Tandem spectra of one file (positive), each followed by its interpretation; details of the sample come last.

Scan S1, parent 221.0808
* 69.0336   30 C4H5O+ (loss of C8H8O3)
* 81.0699   7 C6H9+ (loss of C6H4O4)
* 83.0491   5 C5H7O+ (loss of C7H6O3)
* 95.0491   3 C6H7O+ (loss of C6H6O3)
* 95.0855   4
* 111.0441   51 C6H7O2+ (loss of C6H6O2)
* 119.0856   3 C9H11+ (loss of C3H2O4)
* 120.0444   3
* 123.0441   3 C7H7O2+ (loss of C5H6O2)
* 137.0234   4 C7H5O3+ (loss of C5H8O)
* 141.0546   6 C7H9O3+ (loss of C5H4O)
* 161.1325   4
* 165.0548   4 C9H9O3+ (loss of C3H4O)
* 175.0755   4 C11H11O2+ (loss of CH2O2)
* 175.1118   5
* 177.0546   4 C10H9O3+ (loss of C2H4O)
* 179.1431   4
* 185.0962   5
* 191.0703   4 C11H11O3+ (loss of CH2O)
* 193.0860   10 C11H13O3+ (loss of CO)
* 203.1066   8
* 221.0808   100 C12H13O4+ (precursor)
Assignment: Ion formula C12H13O4+; adduct and structure open. RT = 400 s

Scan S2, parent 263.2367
* 67.0543   30 C5H7+ (loss of C13H24O)
* 69.0700   12 C5H9+ (loss of C13H22O)
* 81.0699   58 C6H9+ (loss of C12H22O)
* 83.0855   12 C6H11+ (loss of C12H20O)
* 93.0698   14 C7H9+ (loss of C11H22O)
* 95.0855   61 C7H11+ (loss of C11H20O)
* 105.0699   11 C8H9+ (loss of C10H22O)
* 107.0855   16 C8H11+ (loss of C10H20O)
* 109.1012   48 C8H13+ (loss of C10H18O)
* 119.0855   19 C9H11+ (loss of C9H20O)
* 121.1011   26
* 123.1168   29 C9H15+ (loss of C9H16O)
* 133.1012   24 C10H13+ (loss of C8H18O)
* 135.1168   19 C10H15+ (loss of C8H16O)
* 137.1324   11 C10H17+ (loss of C8H14O)
* 147.1167   28 C11H15+ (loss of C7H16O)
* 149.1325   16 C11H17+ (loss of C7H14O)
* 161.1324   19 C12H17+ (loss of C6H14O)
* 163.1481   11 C12H19+ (loss of C6H12O)
* 175.1480   12 C13H19+ (loss of C5H12O)
* 245.2263   48 C18H29+ (loss of H2O)
* 263.2368   100 C18H31O+ (precursor)
Assignment: Ion formula C18H31O+; adduct and structure open. Likely class: Fatty Acyls. RT = 395 s

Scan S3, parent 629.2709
* 107.0855   12 C8H11+
* 109.1010   5 C8H13+
* 163.0365   47 C7H8NaO3+
* 255.0632   9 C13H12NaO4+
* 257.0784   47 C13H14NaO4+
* 283.0577   31 C14H12NaO5+
* 301.0681   74 C14H14NaO6+
* 302.0714   8
* 333.1748   7
* 351.1921   100 C21H28NaO3+
* 352.1956   15
* 353.2087   5 C21H30NaO3+
* 374.2009   5
* 445.2347   44 C27H34NaO4+ (loss of C8H8O5)
* 446.2355   7
* 471.2160   7 C30H31O5+ (loss of C5H11NaO4)
* 489.2237   22 C28H34NaO6+ (loss of C7H8O3)
* 585.2813   20 C34H42NaO7+ (loss of CO2)
* 593.1004   13
* 611.1122   7
* 611.2603   14 C35H40NaO8+ (loss of H2O)
* 629.2706   56 C35H42NaO9+ (precursor)
Assignment: Likely formula C35H42O9 ([M+Na]+, ion C35H42NaO9+). RT = 399 s

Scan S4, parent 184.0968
* 72.0808   3 C4H10N+ (loss of C5H4O3)
* 81.0699   4 C6H9+ (loss of C3H5NO3)
* 83.0491   2 C5H7O+ (loss of C4H7NO2)
* 93.0698   2 C7H9+ (loss of C2H5NO3)
* 97.0648   4 C6H9O+ (loss of C3H5NO2)
* 111.0804   2 C7H11O+ (loss of C2H3NO2)
* 121.0648   3 C8H9O+ (loss of CH5NO2)
* 121.1011   3
* 123.0441   3 C7H7O2+ (loss of C2H7NO)
* 124.0758   3 C7H10NO+ (loss of C2H4O2)
* 125.0597   28 C7H9O2+ (loss of C2H5NO)
* 139.0754   38 C8H11O2+ (loss of CH3NO)
* 140.0790   2
* 141.0546   5 C7H9O3+ (loss of C2H5N)
* 142.0495   4 C6H8NO3+ (loss of C3H6)
* 142.0863   4 C7H12NO2+ (loss of C2H2O)
* 157.0859   5 C8H13O3+ (loss of HCN)
* 165.0910   3
* 166.0859   10 C9H12NO2+ (loss of H2O)
* 167.0703   22 C9H11O3+ (loss of NH3)
* 167.1067   2
* 184.0966   100 C9H14NO3+ (precursor)
Assignment: Likely formula C9H13NO3 ([M+H]+, ion C9H14NO3+). RT = 398 s.
Possible structures for C9H13NO3 [M+H]+ (probability): 3-Aipta, CC(=O)C1=C(O)C(C(C)C)NC1=O: 0.15; something else: 0.85

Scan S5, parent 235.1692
* 57.0702   11 C4H9+ (loss of C11H14O2)
* 123.0441   1 C7H7O2+ (loss of C8H16)
* 157.1008   1
* 161.0960   1 C11H13O+ (loss of C4H10O)
* 174.0676   1
* 175.0754   2
* 175.1122   1
* 179.1066   18 C11H15O2+ (loss of C4H8)
* 180.1099   1
* 185.0596   1
* 189.0909   2
* 189.1274   1
* 191.0701   1
* 193.1219   1
* 217.0858   6
* 235.1692   100 C15H23O2+ (precursor)
Assignment: Likely formula C15H22O2 ([M+H]+, ion C15H23O2+). RT = 398 s.
Possible structures for C15H22O2 [M+H]+ (probability): 3,5-Ditert-butyl-4-hydroxybenzaldehyde, CC(C)(C)c1cc(C=O)cc(C(C)(C)C)c1O: 0.38; 3,5-Di-tert-butylsalicylaldehyde, CC(C)(C)c1cc(C=O)c(O)c(C(C)(C)C)c1: 0.19; 3,5-Di-tert-butylbenzoic acid, CC(C)(C)c1cc(C(=O)O)cc(C(C)(C)C)c1: 0.04; something else: 0.39

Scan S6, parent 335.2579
* 67.0544   27 C5H7+
* 69.0700   24 C5H9+
* 71.0128   77 C3H3O2+
* 81.0699   44 C6H9+
* 95.0855   62 C7H11+
* 97.1012   19 C7H13+
* 107.0855   29 C8H11+
* 109.1012   56 C8H13+
* 121.1012   31
* 123.1168   31 C9H15+
* 135.1169   21 C10H15+
* 137.1326   28 C10H17+ (loss of C11H18O3)
* 151.1481   32 C11H19+ (loss of C10H16O3)
* 163.1481   49 C12H19+ (loss of C9H16O3)
* 177.1638   70 C13H21+ (loss of C8H14O3)
* 191.1794   24 C14H23+ (loss of C7H12O3)
* 223.1691   41 C14H23O2+ (loss of C7H12O)
* 235.2056   28 C16H27O+ (loss of C5H8O2)
* 247.2421   38 C18H31+ (loss of C3H4O3)
* 263.2370   25 C18H31O+ (loss of C3H4O2)
* 317.2469   21 C21H33O2+ (loss of H2O)
* 335.2578   100 C21H35O3+ (precursor)
Assignment: Ion formula C21H35O3+; adduct and structure open. RT = 386 s

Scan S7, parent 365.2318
* 81.0699   21 C6H9+
* 95.0492   19 C6H7O+
* 95.0856   19 C7H11+
* 109.1013   29 C8H13+
* 119.0857   27 C9H11+
* 121.1012   34
* 123.0440   36 C7H7O2+
* 133.1012   18 C10H13+
* 141.0547   28 C7H9O3+
* 145.1013   18 C11H13+
* 147.1169   28 C11H15+
* 187.1483   20 C14H19+ (loss of C7H14O5)
* 189.1638   65 C14H21+ (loss of C7H12O5)
* 198.1126   42
* 221.1171   22 C13H17O3+ (loss of C8H16O2)
* 304.2633   70
* 305.2671   24
* 311.2001   29 C21H27O2+ (loss of 3 H2O)
* 329.2110   100 C21H29O3+ (loss of 2 H2O)
* 347.0547   32
* 347.2213   63 C21H31O4+ (loss of H2O)
* 365.2371   19
Assignment: Likely formula C21H32O5 ([M+H]+, ion C21H33O5+). RT = 386 s

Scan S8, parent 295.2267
* 67.0544   19 C5H7+
* 69.0699   9 C5H9+
* 71.0856   43 C5H11+
* 79.0542   18 C6H7+
* 81.0699   32 C6H9+
* 83.0855   10 C6H11+
* 91.0542   10 C7H7+
* 93.0699   36 C7H9+
* 95.0855   25 C7H11+
* 99.0804   39 C6H11O+ (loss of C12H20O2)
* 105.0699   11 C8H9+ (loss of C10H22O3)
* 107.0855   25 C8H11+ (loss of C10H20O3)
* 109.1012   10 C8H13+ (loss of C10H18O3)
* 119.0855   11 C9H11+ (loss of C9H20O3)
* 121.1012   30
* 133.1011   11 C10H13+ (loss of C8H18O3)
* 135.1168   38 C10H15+ (loss of C8H16O3)
* 149.1324   14 C11H17+ (loss of C7H14O3)
* 151.1118   13 C10H15O+ (loss of C8H16O2)
* 161.1324   13 C12H17+ (loss of C6H14O3)
* 179.1430   100 C12H19O+ (loss of C6H12O2)
* 277.2162   44 C18H29O2+ (loss of H2O)
Assignment: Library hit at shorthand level: FA 18:3;O | C18H30O3 | [M+H]+. Only the carbons, unsaturation and extra oxygens of the chain are known. Class: fatty acid. RT = 399 s

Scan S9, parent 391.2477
* 81.0699   34 C6H9+
* 95.0491   19 C6H7O+
* 95.0855   38 C7H11+
* 107.0855   27 C8H11+
* 109.1012   30 C8H13+
* 119.0855   13 C9H11+
* 121.1011   28
* 123.0440   51 C7H7O2+
* 135.1168   27 C10H15+
* 141.0546   18 C7H9O3+
* 149.0233   29 C8H5O3+
* 185.0961   16 C13H13O+
* 191.1795   29 C14H23+
* 203.1066   14 C13H15O2+ (loss of C10H20O3)
* 225.1275   14
* 251.2005   48 C16H27O2+ (loss of C7H8O3)
* 263.2004   15 C17H27O2+ (loss of C6H8O3)
* 295.2055   18 C21H27O+ (loss of C2H8O4)
* 313.2160   20 C21H29O2+ (loss of C2H6O3)
* 355.2264   17 C23H31O3+ (loss of 2 H2O)
* 373.2369   44 C23H33O4+ (loss of H2O)
* 391.2476   100 C23H35O5+ (precursor)
Assignment: Ion formula C23H35O5+; adduct and structure open. Likely class: Prenol lipids. RT = 403 s

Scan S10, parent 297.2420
* 57.0702   18 C4H9+
* 67.0544   48 C5H7+
* 69.0700   30 C5H9+
* 71.0856   31 C5H11+
* 81.0699   100 C6H9+
* 83.0855   31 C6H11+
* 93.0699   21 C7H9+
* 95.0855   99 C7H11+
* 97.1012   26 C7H13+
* 99.0804   43 C6H11O+ (loss of C12H22O2)
* 107.0856   26 C8H11+ (loss of C10H22O3)
* 109.1012   58 C8H13+ (loss of C10H20O3)
* 121.1011   34
* 123.1168   31 C9H15+ (loss of C9H18O3)
* 135.1169   26 C10H15+ (loss of C8H18O3)
* 137.1325   16 C10H17+ (loss of C8H16O3)
* 147.1167   22 C11H15+ (loss of C7H18O3)
* 149.1326   19 C11H17+ (loss of C7H16O3)
* 163.1481   14 C12H19+ (loss of C6H14O3)
* 256.2635   34
* 261.2212   26 C18H29O+ (loss of 2 H2O)
* 279.2319   67 C18H31O2+ (loss of H2O)
Assignment: Ion formula C18H33O3+; adduct and structure open. RT = 395 s

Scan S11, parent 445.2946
* 69.0700   6 C5H9+
* 81.0700   5 C6H9+
* 95.0855   5 C7H11+
* 105.0699   5 C8H9+
* 109.0648   23 C7H9O+
* 121.1011   5
* 123.0804   5 C8H11O+
* 133.1011   5 C10H13+
* 165.0910   58 C10H13O2+
* 169.0860   5 C9H13O3+
* 175.0753   6 C11H11O2+
* 193.0860   11 C11H13O3+
* 197.0806   6 C10H13O4+
* 211.0964   60 C11H15O4+
* 215.1794   35 C16H23+
* 253.1953   5 C19H25+ (loss of C8H16O5)
* 285.1849   7 C19H25O2+ (loss of C8H16O3)
* 399.2886   14 C26H39O3+ (loss of CH2O2)
* 409.2717   12
* 427.0663   12
* 427.2811   14
* 445.2945   100 C27H41O5+ (precursor)
Assignment: Ion formula C27H41O5+; adduct and structure open. RT = 394 s

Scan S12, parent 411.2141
* 83.0104   5 C2H4NaO2+
* 95.0858   1
* 105.0699   6 C8H9+
* 119.0855   1
* 147.1168   6 C11H15+
* 163.0365   17 C7H8NaO3+
* 189.1639   2
* 271.1669   47 C16H24NaO2+ (loss of C7H8O3)
* 272.1704   5
* 351.1928   12 C21H28NaO3+ (loss of C2H4O2)
* 352.1964   2
* 411.2139   100 C23H32NaO5+ (precursor)
Assignment: Likely formula C23H32O5 ([M+Na]+, ion C23H32NaO5+). RT = 385 s.
Possible structures for C23H32O5 [M+Na]+ (probability): Tricycloalternarene b, CC(=O)OCC(C)=CCCC(C)C1=CCC2(C)OC3=C(CC12)C(=O)C(O)CC3: 0.11; something else: 0.89

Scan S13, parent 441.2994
* 67.0544   12 C5H7+
* 69.0700   26 C5H9+
* 81.0699   20 C6H9+
* 83.0855   12 C6H11+
* 85.0648   47 C5H9O+
* 95.0855   21 C7H11+
* 107.0855   14 C8H11+
* 109.1012   12 C8H13+
* 113.0597   28 C6H9O2+
* 143.0856   16 C11H11+
* 197.1325   17 C15H17+
* 249.1637   38 C19H21+ (loss of C9H20O4)
* 267.1743   40 C19H23O+ (loss of C9H18O3)
* 279.2102   15 C21H27+ (loss of C7H14O4)
* 281.1898   75 C20H25O+ (loss of C8H16O3)
* 299.2004   31 C20H27O2+ (loss of C8H14O2)
* 391.2629   31 C27H35O2+ (loss of CH6O2)
* 405.2796   17 C28H37O2+ (loss of 2 H2O)
* 409.2733   14 C27H37O3+ (loss of CH4O)
* 423.2895   100 C28H39O3+ (loss of H2O)
* 424.2931   20
* 441.3008   74 C28H41O4+ (precursor)
Assignment: Ion formula C28H41O4+; adduct and structure open. RT = 397 s

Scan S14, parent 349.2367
* 69.0699   22 C5H9+
* 81.0699   47 C6H9+
* 95.0491   36 C6H7O+
* 95.0855   44 C7H11+
* 107.0855   29 C8H11+
* 109.1012   97 C8H13+
* 121.1011   32
* 123.0440   52 C7H7O2+
* 135.1168   31 C10H15+
* 141.0546   48 C7H9O3+
* 149.1323   16 C11H17+
* 185.0963   17 C13H13O+ (loss of C8H20O3)
* 189.1638   22 C14H21+ (loss of C7H12O4)
* 191.1795   34 C14H23+ (loss of C7H10O4)
* 203.1064   20 C13H15O2+ (loss of C8H18O2)
* 203.1794   23 C15H23+ (loss of C6H10O4)
* 209.1898   20 C14H25O+ (loss of C7H8O3)
* 221.1168   47 C13H17O3+ (loss of C8H16O)
* 295.2054   31 C21H27O+ (loss of 3 H2O)
* 313.2160   61 C21H29O2+ (loss of 2 H2O)
* 331.2262   73 C21H31O3+ (loss of H2O)
* 349.2365   100 C21H33O4+ (precursor)
Assignment: Ion formula C21H33O4+; adduct and structure open. Likely class: Prenol lipids. RT = 395 s

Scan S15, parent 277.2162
* 67.0543   24 C5H7+
* 69.0699   13 C5H9+
* 71.0856   36 C5H11+
* 79.0542   28 C6H7+ (loss of C12H22O2)
* 81.0699   39 C6H9+ (loss of C12H20O2)
* 91.0542   14 C7H7+ (loss of C11H22O2)
* 93.0699   61 C7H9+ (loss of C11H20O2)
* 95.0855   33 C7H11+ (loss of C11H18O2)
* 99.0804   29 C6H11O+ (loss of C12H18O)
* 105.0699   14 C8H9+ (loss of C10H20O2)
* 107.0855   45 C8H11+ (loss of C10H18O2)
* 119.0855   14 C9H11+ (loss of C9H18O2)
* 121.1011   51
* 133.1012   15 C10H13+ (loss of C8H16O2)
* 135.1168   63 C10H15+ (loss of C8H14O2)
* 149.1324   23 C11H17+ (loss of C7H12O2)
* 151.1117   14 C10H15O+ (loss of C8H14O)
* 161.1324   14 C12H17+ (loss of C6H12O2)
* 179.1430   61 C12H19O+ (loss of C6H10O)
* 235.1692   54 C15H23O2+ (loss of C3H6)
* 236.1725   17
* 277.2159   100 C18H29O2+ (precursor)
Assignment: Ion formula C18H29O2+; adduct and structure open. RT = 399 s

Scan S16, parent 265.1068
* 55.0546   6 C4H7+
* 57.0702   8 C4H9+
* 67.0544   5 C5H7+ (loss of C9H10O5)
* 69.0700   10 C5H9+ (loss of C9H8O5)
* 81.0699   9 C6H9+ (loss of C8H8O5)
* 83.0491   11 C5H7O+ (loss of C9H10O4)
* 83.0855   8 C6H11+ (loss of C8H6O5)
* 95.0855   9 C7H11+ (loss of C7H6O5)
* 97.0284   5 C5H5O2+ (loss of C9H12O3)
* 97.1013   4 C7H13+ (loss of C7H4O5)
* 99.0440   4 C5H7O2+ (loss of C9H10O3)
* 109.1011   7 C8H13+ (loss of C6H4O5)
* 121.1012   6
* 139.0390   45 C7H7O3+ (loss of C7H10O2)
* 139.0752   8 C8H11O2+ (loss of C6H6O3)
* 167.0702   7 C9H11O3+ (loss of C5H6O2)
* 168.0781   100 C9H12O3+•
* 203.1066   49 C13H15O2+ (loss of CH2O3)
* 219.1012   5 C13H15O3+ (loss of CH2O2)
* 247.0965   15 C14H15O4+ (loss of H2O)
* 254.9945   5
* 265.1069   98 C14H17O5+ (precursor)
Assignment: Ion formula C14H17O5+; adduct and structure open. RT = 393 s

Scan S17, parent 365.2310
* 81.0699   17 C6H9+
* 95.0492   23 C6H7O+
* 95.0855   18 C7H11+
* 109.1012   31 C8H13+
* 119.0854   27 C9H11+
* 121.1011   32
* 123.0440   39 C7H7O2+
* 133.1012   21 C10H13+
* 141.0546   26 C7H9O3+
* 145.1011   24 C11H13+
* 147.1168   29 C11H15+
* 177.0522   69
* 187.1481   22 C14H19+ (loss of C7H14O5)
* 189.1637   65 C14H21+ (loss of C7H12O5)
* 198.1126   42
* 203.1067   17 C13H15O2+ (loss of C8H18O3)
* 221.1167   19 C13H17O3+ (loss of C8H16O2)
* 311.2003   30 C21H27O2+ (loss of 3 H2O)
* 329.2107   100 C21H29O3+ (loss of 2 H2O)
* 330.2139   16
* 347.0545   31
* 347.2208   62 C21H31O4+ (loss of H2O)
Assignment: Likely formula C21H32O5 ([M+H]+, ion C21H33O5+). RT = 396 s

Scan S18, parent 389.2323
* 67.0544   10 C5H7+
* 95.0492   15 C6H7O+
* 105.0699   10 C8H9+
* 107.0856   10 C8H11+
* 109.1012   100 C8H13+
* 119.0856   13 C9H11+
* 123.0441   15 C7H7O2+
* 133.1013   11 C10H13+
* 141.0547   19 C7H9O3+
* 145.1013   14 C11H13+
* 147.1169   18 C11H15+
* 159.1168   8 C12H15+
* 187.1482   13 C14H19+
* 189.1638   17 C14H21+
* 201.1640   8 C15H21+ (loss of C8H12O5)
* 221.1171   10 C13H17O3+ (loss of C10H16O2)
* 247.1328   16 C15H19O3+ (loss of C8H14O2)
* 273.1487   11 C17H21O3+ (loss of C6H12O2)
* 293.1900   11 C21H25O+ (loss of C2H8O4)
* 311.2005   22 C21H27O2+ (loss of C2H6O3)
* 329.2110   75 C21H29O3+ (loss of C2H4O2)
* 330.2142   13
Assignment: Ion formula C23H33O5+; adduct and structure open. Likely class: Prenol lipids. RT = 383 s

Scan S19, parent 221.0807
* 67.0544   4 C5H7+ (loss of C7H6O4)
* 69.0336   33 C4H5O+ (loss of C8H8O3)
* 81.0699   6 C6H9+ (loss of C6H4O4)
* 83.0491   5 C5H7O+ (loss of C7H6O3)
* 95.0855   4
* 111.0441   54 C6H7O2+ (loss of C6H6O2)
* 120.0444   3
* 137.0233   3 C7H5O3+ (loss of C5H8O)
* 141.0547   3 C7H9O3+ (loss of C5H4O)
* 142.0646   3
* 151.0686   4
* 161.1325   2
* 165.0547   4 C9H9O3+ (loss of C3H4O)
* 175.0757   4 C11H11O2+ (loss of CH2O2)
* 175.1118   3
* 177.0546   4 C10H9O3+ (loss of C2H4O)
* 179.0702   2 C10H11O3+ (loss of C2H2O)
* 179.1066   4
* 191.0705   4 C11H11O3+ (loss of CH2O)
* 193.0860   10 C11H13O3+ (loss of CO)
* 203.1068   4
* 221.0808   100 C12H13O4+ (precursor)
Assignment: Ion formula C12H13O4+; adduct and structure open. RT = 389 s

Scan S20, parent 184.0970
* 72.0808   3 C4H10N+ (loss of C5H4O3)
* 81.0699   4 C6H9+ (loss of C3H5NO3)
* 83.0491   2 C5H7O+ (loss of C4H7NO2)
* 93.0699   3 C7H9+ (loss of C2H5NO3)
* 97.0648   4 C6H9O+ (loss of C3H5NO2)
* 111.0440   2 C6H7O2+ (loss of C3H7NO)
* 111.0804   2 C7H11O+ (loss of C2H3NO2)
* 121.0649   4 C8H9O+ (loss of CH5NO2)
* 121.1012   4
* 123.0440   3 C7H7O2+ (loss of C2H7NO)
* 124.0758   2 C7H10NO+ (loss of C2H4O2)
* 125.0597   29 C7H9O2+ (loss of C2H5NO)
* 139.0754   38 C8H11O2+ (loss of CH3NO)
* 141.0545   7 C7H9O3+ (loss of C2H5N)
* 142.0495   4 C6H8NO3+ (loss of C3H6)
* 142.0863   4 C7H12NO2+ (loss of C2H2O)
* 157.0860   5 C8H13O3+ (loss of HCN)
* 165.0911   3
* 166.0860   11 C9H12NO2+ (loss of H2O)
* 167.0703   24 C9H11O3+ (loss of NH3)
* 167.1061   2
* 184.0967   100 C9H14NO3+ (precursor)
Assignment: Likely formula C9H13NO3 ([M+H]+, ion C9H14NO3+). RT = 387 s.
Possible structures for C9H13NO3 [M+H]+ (probability): 3-Aipta, CC(=O)C1=C(O)C(C(C)C)NC1=O: 0.15; something else: 0.85

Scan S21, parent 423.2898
* 69.0700   34 C5H9+
* 71.0492   25 C4H7O+
* 71.0856   49 C5H11+
* 81.0699   44 C6H9+
* 83.0855   25 C6H11+
* 93.0699   18 C7H9+
* 95.0855   37 C7H11+
* 107.0855   33 C8H11+
* 109.1012   20 C8H13+
* 111.0804   17 C7H11O+
* 121.1011   28
* 123.1168   24 C9H15+
* 137.1325   80 C10H17+
* 171.0804   24 C12H11O+
* 173.0961   74 C12H13O+
* 225.1277   15 C16H17O+ (loss of C12H22O2)
* 237.1273   24 C17H17O+ (loss of C11H22O2)
* 239.1431   22 C17H19O+ (loss of C11H20O2)
* 243.1379   16 C16H19O2+ (loss of C12H20O)
* 267.1740   17 C19H23O+ (loss of C9H16O2)
* 405.2795   31 C28H37O2+ (loss of H2O)
* 423.2906   100 C28H39O3+ (precursor)
Assignment: Best ion formula, uncertain: C28H39O3+. RT = 392 s

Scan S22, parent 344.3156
* 56.0498   4
* 57.0702   3
* 60.0446   100 C2H6NO+
* 67.0544   3
* 69.0700   3
* 81.0699   4
* 83.0855   4
* 86.0600   3
* 88.0757   85 C4H10NO+
* 95.0855   4 C7H11+
* 97.1012   3
* 109.1011   3
* 252.2687   4 C17H34N+ (loss of C3H8O3)
* 264.2682   4 C18H34N+ (loss of C2H8O3)
* 270.2789   7 C17H36NO+ (loss of C3H6O2)
* 282.2790   42 C18H36NO+ (loss of C2H6O2)
* 283.2826   5
* 300.2895   46 C18H38NO2+ (loss of C2H4O)
* 301.2931   7
* 308.2942   2
* 326.3052   5 C20H40NO2+ (loss of H2O)
* 344.3157   48 C20H42NO3+ (precursor)
Assignment: Ion formula C20H42NO3+; adduct and structure open. RT = 389 s

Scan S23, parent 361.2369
* 69.0700   36 C5H9+
* 95.0855   47 C7H11+
* 105.0336   36 C7H5O+
* 107.0855   35 C8H11+
* 109.1012   96 C8H13+
* 111.0441   39 C6H7O2+
* 119.0855   35 C9H11+
* 121.1012   37
* 123.0441   49 C7H7O2+
* 145.1010   35 C11H13+
* 147.1169   38 C11H15+
* 163.0753   94 C10H11O2+ (loss of C12H22O2)
* 187.1482   37 C14H19+ (loss of C8H14O4)
* 189.1638   100 C14H21+ (loss of C8H12O4)
* 201.1638   36 C15H21+ (loss of C7H12O4)
* 283.2054   41 C20H27O+ (loss of C2H6O3)
* 293.1901   35 C21H25O+ (loss of CH8O3)
* 311.2004   84 C21H27O2+ (loss of CH6O2)
* 325.2166   36 C22H29O2+ (loss of 2 H2O)
* 329.2110   41 C21H29O3+ (loss of CH4O)
* 343.2273   34 C22H31O3+ (loss of H2O)
* 361.2371   69 C22H33O4+ (precursor)
Assignment: Ion formula C22H33O4+; adduct and structure open. RT = 401 s

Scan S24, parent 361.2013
* 60.0447   25
* 81.0699   24 C6H9+
* 85.0284   100 C4H5O2+
* 93.0699   22 C7H9+
* 95.0855   26 C7H11+
* 107.0855   26 C8H11+
* 109.1012   51 C8H13+
* 119.0855   26 C9H11+
* 121.1011   25
* 123.0441   37 C7H7O2+
* 145.1011   31 C11H13+
* 147.1169   27 C11H15+
* 187.1481   32 C14H19+ (loss of C7H10O5)
* 189.1639   26 C14H21+ (loss of C7H8O5)
* 207.0653   29 C11H11O4+ (loss of C10H18O)
* 279.1229   32 C15H19O5+ (loss of C6H10)
* 297.1849   29 C20H25O2+ (loss of CH2O2 + H2O)
* 315.1956   39 C20H27O3+ (loss of CH2O2)
* 321.0603   25
* 325.1789   26 C21H25O3+ (loss of 2 H2O)
* 343.1902   73 C21H27O4+ (loss of H2O)
* 361.1994   48 C21H29O5+ (precursor)
Assignment: Ion formula C21H29O5+; adduct and structure open. RT = 388 s

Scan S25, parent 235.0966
* 81.0700   8 C6H9+ (loss of C7H6O4)
* 95.0855   10 C7H11+ (loss of C6H4O4)
* 119.0854   9 C9H11+ (loss of C4H4O4)
* 147.1168   8 C11H15+ (loss of C2O4)
* 157.1012   11 C12H13+ (loss of CH2O4)
* 159.1168   12
* 161.0961   22 C11H13O+ (loss of C2H2O3)
* 174.0675   10 C11H10O2+•
* 175.0754   33 C11H11O2+ (loss of C2H4O2)
* 175.1117   17
* 179.1066   13 C11H15O2+ (loss of C2O2)
* 185.0599   17 C12H9O2+ (loss of CH6O2)
* 185.0959   10
* 189.0911   35 C12H13O2+ (loss of CH2O2)
* 189.1273   12
* 189.1636   7
* 191.0703   31 C11H11O3+ (loss of C2H4O)
* 193.1223   9
* 203.1068   10
* 217.0860   100 C13H13O3+ (loss of H2O)
* 217.1219   8
* 235.0964   81 C13H15O4+ (precursor)
Assignment: Likely formula C13H14O4 ([M+H]+, ion C13H15O4+). RT = 384 s

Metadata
Sample origin: Alternaria
Instrument: Q Exactive
Run details: time: 3 weeks; method: C18 reverse phase, positive ESI, Q Exactive; material: fungal culture extract; extract: ethyl acetate
Data set: Chemical and Genetic Fungal Diversity
